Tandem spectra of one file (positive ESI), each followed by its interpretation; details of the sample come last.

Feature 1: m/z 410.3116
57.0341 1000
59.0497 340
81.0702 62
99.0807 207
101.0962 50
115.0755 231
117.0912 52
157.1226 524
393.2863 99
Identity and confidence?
C20H44NO7+; most likely C20H40O7 as [M+NH4]+. No structure assigned. Class: Organooxygen compounds. Estimated probability 0.98. Retention 518 s.
Fragment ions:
  393.2863 = C20H41O7+
  157.1226 = C9H17O2+
  117.0912 = C6H13O2+
  115.0755 = C6H11O2+
  101.0962 = C6H13O+
  99.0807 = C6H11O+
  81.0702 = C6H9+
  59.0497 = C3H7O+
  57.0341 = C3H5O+
Structure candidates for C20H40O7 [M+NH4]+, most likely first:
  C=COC(C)COC(C)COC(C)COC(C)COC(C)COC(C)CO (0.05)
  C=COCC(C)OCC(C)OCC(C)OCC(C)OCC(C)OCC(C)O (0.04)
  C=CCOCC(C)OCC(C)OCC(C)OCC(C)OCC(C)OCCO (in silico) (0.03)
  something else (0.88)

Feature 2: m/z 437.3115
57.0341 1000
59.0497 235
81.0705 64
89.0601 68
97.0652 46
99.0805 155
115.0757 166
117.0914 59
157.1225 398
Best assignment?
C22H45O8+; most likely C22H44O8 as [M+H]+. No structure assigned. Class: Organooxygen compounds. Estimated probability 0.82. Retention 524 s.
Fragment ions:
  157.1225 = C9H17O2+
  117.0914 = C6H13O2+
  115.0757 = C6H11O2+
  99.0805 = C6H11O+
  97.0652 = C6H9O+
  89.0601 = C4H9O2+
  81.0705 = C6H9+
  59.0497 = C3H7O+
  57.0341 = C3H5O+
Structure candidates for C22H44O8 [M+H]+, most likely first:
  C=CCOCC(C)OCC(C)OCC(C)OCC(C)OCC(C)OCC(O)COC (in silico) (0.17)
  something else (0.83)

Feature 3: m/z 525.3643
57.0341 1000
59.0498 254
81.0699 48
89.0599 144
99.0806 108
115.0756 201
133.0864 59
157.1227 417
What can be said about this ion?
Ion formula C26H53O10+; adduct and structure open. This ion alone may not settle the call. Estimated probability 0.94. Retention 534 s.
Fragment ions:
  157.1227 = C9H17O2+
  133.0864 = C6H13O3+
  115.0756 = C6H11O2+
  99.0806 = C6H11O+
  89.0599 = C4H9O2+
  81.0699 = C6H9+
  59.0498 = C3H7O+
  57.0341 = C3H5O+

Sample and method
Instrument: Q Exactive
Extract: methanol-water 1:1
Material: Buns
Method: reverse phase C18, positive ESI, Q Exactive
Project: Burger ingredients common human diet
